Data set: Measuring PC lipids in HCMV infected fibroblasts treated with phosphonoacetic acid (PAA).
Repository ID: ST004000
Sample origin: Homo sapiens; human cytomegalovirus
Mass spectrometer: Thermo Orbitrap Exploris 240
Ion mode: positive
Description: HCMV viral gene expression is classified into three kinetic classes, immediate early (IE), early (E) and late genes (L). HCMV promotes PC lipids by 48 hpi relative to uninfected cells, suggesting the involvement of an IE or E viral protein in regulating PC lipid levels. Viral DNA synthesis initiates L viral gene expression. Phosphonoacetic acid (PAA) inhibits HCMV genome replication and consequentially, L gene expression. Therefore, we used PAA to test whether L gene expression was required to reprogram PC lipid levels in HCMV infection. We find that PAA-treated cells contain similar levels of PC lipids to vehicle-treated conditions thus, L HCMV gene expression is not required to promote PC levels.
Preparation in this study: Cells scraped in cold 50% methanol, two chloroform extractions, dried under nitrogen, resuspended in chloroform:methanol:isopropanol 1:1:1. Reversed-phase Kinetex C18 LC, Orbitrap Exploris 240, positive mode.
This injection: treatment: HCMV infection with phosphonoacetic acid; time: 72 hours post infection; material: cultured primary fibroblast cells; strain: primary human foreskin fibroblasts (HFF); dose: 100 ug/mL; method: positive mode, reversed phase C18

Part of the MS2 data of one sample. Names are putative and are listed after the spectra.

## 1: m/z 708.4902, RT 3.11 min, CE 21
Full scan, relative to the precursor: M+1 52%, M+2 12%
very strong (> 50 %): 708.490 [precursor]
strong (15–50 %): 133.086 [C6H13O3+]
medium (4–15 %): 78.092 / 89.060 [C4H9O2+] / 111.024 / 233.191 / 265.181 / 277.216 [C18H29O2+] / 691.467
## 2: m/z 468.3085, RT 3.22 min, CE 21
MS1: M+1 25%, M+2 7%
very strong (> 50 %): 184.073 [C5H15NO4P+] / 468.308 [precursor]
strong (15–50 %): 202.078 / 408.787
medium (4–15 %): 102.883 / 104.107 [C5H14NO+] / 176.171 / 203.085 / 318.693 / 318.793 / 441.054
## 3: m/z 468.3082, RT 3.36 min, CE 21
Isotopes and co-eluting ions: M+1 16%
very strong (> 50 %): 184.073 [C5H15NO4P+] / 468.308 [precursor]
strong (15–50 %): 104.107 [C5H14NO+]
medium (4–15 %): 58.971 / 62.000 / 66.097 / 68.027 / 168.026 / 217.117 / 408.789 / 450.297 [C22H45NO6P+]
## 4: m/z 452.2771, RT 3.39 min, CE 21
very strong (> 50 %): 311.259 [C19H35O3+] / 452.278 [precursor]
strong (15–50 %): 54.010 / 57.070 [C4H9+] / 64.974 / 122.913 / 135.045 / 234.961 / 265.157 [C12H26O4P+] / 286.007 / 337.023 / 437.278
## 5: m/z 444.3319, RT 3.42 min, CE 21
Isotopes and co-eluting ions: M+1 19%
very strong (> 50 %): 315.180 [C16H27O6+] / 427.306 [C24H43O6+] / 444.331 [precursor]
strong (15–50 %): 133.086 / 174.203 / 263.719
## 6: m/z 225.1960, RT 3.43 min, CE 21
very strong (> 50 %): 225.197 [precursor]
medium (4–15 %): 100.112 [C6H14N+] / 102.128 [C6H16N+]
weak (≤ 4 %): 88.112 [C5H14N+] / 192.909
## 7: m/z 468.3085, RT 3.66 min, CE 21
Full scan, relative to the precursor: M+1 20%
very strong (> 50 %): 184.073 [C5H15NO4P+] / 468.308 [precursor]
strong (15–50 %): 104.107 [C5H14NO+] / 202.078
medium (4–15 %): 61.911 / 68.915 / 141.822 / 146.178 / 170.110 / 408.788 / 435.002 / 450.298 [C22H45NO6P+]
## 8: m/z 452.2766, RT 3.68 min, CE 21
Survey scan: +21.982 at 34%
very strong (> 50 %): 203.085 [C16H11+] / 311.258 [C19H35O3+]
strong (15–50 %): 452.277 [precursor]
medium (4–15 %): 64.019 [C4H2N+] / 128.849 / 438.514 / 448.228
## 9: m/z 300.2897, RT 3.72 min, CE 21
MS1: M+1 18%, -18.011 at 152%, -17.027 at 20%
very strong (> 50 %): 282.279 [C18H36NO+]
strong (15–50 %): 194.010 / 300.290 [precursor]
medium (4–15 %): 74.931 / 96.092 / 252.828
## 10: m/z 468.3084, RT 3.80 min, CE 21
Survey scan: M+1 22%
very strong (> 50 %): 184.073 [C5H15NO4P+] / 468.308 [precursor]
strong (15–50 %): 104.107 [C5H14NO+]
medium (4–15 %): 81.890 / 88.072 / 127.957 / 150.979 [C3H4O5P+] / 251.824 / 257.710 / 294.979 / 328.880 / 330.715 / 450.296
## 11: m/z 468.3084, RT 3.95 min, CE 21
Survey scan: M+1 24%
very strong (> 50 %): 184.073 [C5H15NO4P+] / 468.308 [precursor]
strong (15–50 %): 104.107 [C5H14NO+] / 203.085
medium (4–15 %): 50.075 / 65.098 / 218.046 / 230.273 / 236.762 / 301.035 / 408.788 / 450.300
## 12: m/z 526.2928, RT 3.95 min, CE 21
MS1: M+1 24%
very strong (> 50 %): 385.274 [C25H37O3+]
strong (15–50 %): 526.291 [precursor]
medium (4–15 %): 68.946 / 76.896 / 148.907 / 193.004 / 204.812 / 209.807 / 214.929 / 386.276 / 496.820 / 513.875

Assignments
1 (708.4902): C36H70NO12+; most likely C36H66O12 as [M+NH4]+. No structure assigned.
Possible structures for C36H66O12 [M+NH4]+ (probability): CCCCCCCCc1ccc(OCCOCCOCCOCCOCCOCCOCCOCCOCCOCCOCCO)cc1: 42% | Octoxynol-11, CC(C)(C)CC(C)(C)c1ccc(OCCOCCOCCOCCOCCOCCOCCOCCOCCOCCOCCO)cc1: 36% | none of these: 22%
2 (468.3085): Level 3: LPC 14:0 | C22H46NO7P | [M+H]+.
3 (468.3082): Lipid: LPC 14:0 (C22H46NO7P, [M+H]+). The spectrum gives chain length, not branching or attachment site.
4 (452.2771): Fragments are those of a lysophosphatidylethanolamine. Mass fits LPE 16:1, C21H42NO7P, as [M+H]+.
5 (444.3319): Composition C24H46NO6+; not identified further. (p = 0.92)
6 (225.1960): [M+H]+ of C13H24N2O: Dicyclohexylurea, O=C(NC1CCCCC1)NC1CCCCC1. Likely class: Organic carbonic acids and derivatives.
Possible structures for C13H24N2O [M+H]+ (probability): Dicyclohexylurea, O=C(NC1CCCCC1)NC1CCCCC1: 91% | none of these: 9%
7 (468.3085): [M+H]+ of LPC 14:0, C22H46NO7P (rule-based lipid annotation).
8 (452.2766): lysophosphatidylethanolamine; LPE 16:1; C21H42NO7P; [M+H]+.
9 (300.2897): Composition C18H38NO2+; not identified further. (p = 1.00)
10 (468.3084): [M+H]+ of LPC 14:0, C22H46NO7P (rule-based lipid annotation).
11 (468.3084): LPC 14:0, C22H46NO7P, [M+H]+; lysophosphatidylcholine by its class-specific fragments. Branching and the place of the chain on the backbone are not determined.
12 (526.2928): Level 3: LPE 22:6 | C27H44NO7P | [M+H]+. The chain is known only by its carbons and double bonds.
